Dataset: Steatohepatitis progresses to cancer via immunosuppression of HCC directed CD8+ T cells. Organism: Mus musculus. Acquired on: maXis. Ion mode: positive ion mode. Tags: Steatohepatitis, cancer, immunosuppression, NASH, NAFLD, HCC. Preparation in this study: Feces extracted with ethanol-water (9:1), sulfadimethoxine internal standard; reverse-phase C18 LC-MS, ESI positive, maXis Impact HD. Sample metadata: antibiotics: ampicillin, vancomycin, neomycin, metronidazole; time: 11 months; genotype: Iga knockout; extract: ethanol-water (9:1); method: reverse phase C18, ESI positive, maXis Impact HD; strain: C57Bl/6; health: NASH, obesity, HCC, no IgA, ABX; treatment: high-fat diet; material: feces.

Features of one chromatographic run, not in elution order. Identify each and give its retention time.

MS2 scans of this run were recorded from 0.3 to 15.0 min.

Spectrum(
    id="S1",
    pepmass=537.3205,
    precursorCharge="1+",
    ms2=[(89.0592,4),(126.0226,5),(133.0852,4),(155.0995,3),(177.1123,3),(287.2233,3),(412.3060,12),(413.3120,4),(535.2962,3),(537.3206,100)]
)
Ion C25H49N2O8S+, likely [M+H]+ of C25H48N2O8S; structure open. Class: Fatty Acyls. Confidence 0.91. Elutes at 4.71 min.
Chance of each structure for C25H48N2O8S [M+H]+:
C[N+](C)(C)CC(CC(=O)[O-])OC(=O)CCCCCCCCCCCCCCC(=O)NCCS(=O)(=O)O (in silico) 0.19
not listed 0.81
Peaks:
537.3206 C25H49N2O8S+ precursor
412.3060 C23H42NO5+
287.2233 C16H31O4+
177.1123 C8H17O4+
133.0852 C6H13O3+
126.0226 C2H8NO3S+
89.0592 C4H9O2+

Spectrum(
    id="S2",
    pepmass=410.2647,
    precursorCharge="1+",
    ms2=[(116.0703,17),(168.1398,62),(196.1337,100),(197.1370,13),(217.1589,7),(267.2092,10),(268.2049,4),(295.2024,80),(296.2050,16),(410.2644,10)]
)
Ion C21H36N3O5+, likely [M+H]+ of C21H35N3O5; structure open. Class: Carboxylic acids and derivatives. Confidence 0.96. Elutes at 4.26 min.
Peaks:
410.2644 C21H36N3O5+ precursor
295.2024 C16H27N2O3+
268.2049 C19H26N+
217.1589 C15H21O+
196.1337 C11H18NO2+
168.1398 C10H18NO+
116.0703 C5H10NO2+

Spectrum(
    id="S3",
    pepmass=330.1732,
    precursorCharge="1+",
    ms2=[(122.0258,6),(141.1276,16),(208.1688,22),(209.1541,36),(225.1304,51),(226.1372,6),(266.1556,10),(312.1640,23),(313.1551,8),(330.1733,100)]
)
Ion C16H28NO4S+, likely [M+H]+ of C16H27NO4S; structure open. Class: Carboxylic acids and derivatives. Confidence 0.91. Elutes at 4.98 min.
Peaks:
330.1733 C16H28NO4S+ precursor
312.1640 C16H26NO3S+
225.1304 C13H21OS+
209.1541 C13H21O2+
208.1688 C13H22NO+
141.1276 C9H17O+
122.0258 C3H8NO2S+

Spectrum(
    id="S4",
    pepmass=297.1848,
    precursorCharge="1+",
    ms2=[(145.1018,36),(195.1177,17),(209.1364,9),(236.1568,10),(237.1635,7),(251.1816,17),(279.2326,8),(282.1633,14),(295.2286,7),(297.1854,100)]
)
Composition C20H25O2+; not identified further. Confidence 0.97. Elutes at 4.98 min.
Chance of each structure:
CC(C)(O)c1ccc2c(c1)C(O)CC1C(C)(C(=O)O)CCCC21C as [M+H-2H2O]+ 0.21
15-Hydroxy-6-en-dehydroabietic acid, CC(C)(O)c1ccc2c(c1)C=CC1C(C)(C(=O)O)CCCC21C as [M+H-H2O]+ 0.06
not listed 0.73
Peaks:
297.1854 C20H25O2+ precursor
251.1816 C19H23+
237.1635 C18H21+
195.1177 C15H15+
145.1018 C11H13+

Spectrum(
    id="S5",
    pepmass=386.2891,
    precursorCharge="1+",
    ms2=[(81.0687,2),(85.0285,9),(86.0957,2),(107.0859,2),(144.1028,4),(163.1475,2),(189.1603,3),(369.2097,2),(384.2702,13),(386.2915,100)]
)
Fragments are those of a acylcarnitine. Mass fits CAR 14:1;O, C21H39NO5, as [M+H]+. Elutes at 5.20 min.
Peaks:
386.2915 C21H40NO5+ precursor
163.1475 C12H19+
144.1028 C7H14NO2+
107.0859 C8H11+
86.0957 C5H12N+
85.0285 C4H5O2+
81.0687 C6H9+

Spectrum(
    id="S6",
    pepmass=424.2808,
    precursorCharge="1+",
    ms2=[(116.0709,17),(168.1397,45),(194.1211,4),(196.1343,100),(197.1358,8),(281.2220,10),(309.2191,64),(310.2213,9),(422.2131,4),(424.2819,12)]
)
Ion C22H38N3O5+, likely [M+H]+ of C22H37N3O5; structure open. Confidence 0.95. Elutes at 4.69 min.
Peaks:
424.2819 C22H38N3O5+ precursor
309.2191 C17H29N2O3+
281.2220 C16H29N2O2+
196.1343 C11H18NO2+
168.1397 C10H18NO+
116.0709 C5H10NO2+

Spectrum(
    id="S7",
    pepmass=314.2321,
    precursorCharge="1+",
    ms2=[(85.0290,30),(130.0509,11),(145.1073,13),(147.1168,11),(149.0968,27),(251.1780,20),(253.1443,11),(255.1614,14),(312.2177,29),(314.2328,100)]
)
acylcarnitine; CAR 10:1; C17H31NO4; [M+H]+. The chain is known only by its carbons and double bonds. Elutes at 4.73 min.
Peaks:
314.2328 C17H32NO4+ precursor
255.1614 C14H23O4+
149.0968 C10H13O+
147.1168 C11H15+
130.0509 C5H8NO3+
85.0290 C4H5O2+

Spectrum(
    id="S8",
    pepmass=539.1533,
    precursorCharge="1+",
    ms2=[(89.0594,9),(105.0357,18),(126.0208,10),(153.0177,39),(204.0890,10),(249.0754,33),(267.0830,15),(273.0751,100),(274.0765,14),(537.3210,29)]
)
Ion C28H27O11+, likely [M+H]+ of C28H26O11; structure open. Class: Flavonoids. Confidence 0.91. Elutes at 4.99 min.
Chance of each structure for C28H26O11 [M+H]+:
O=C(OCC1OC(Oc2cc(O)c3c(c2)OC(c2ccc(O)cc2)CC3=O)C(O)C(O)C1O)c1ccccc1 0.50
not listed 0.50
Peaks:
273.0751 C15H13O5+
267.0830 C20H11O+
249.0754 C13H13O5+
153.0177 C7H5O4+
89.0594 C4H9O2+
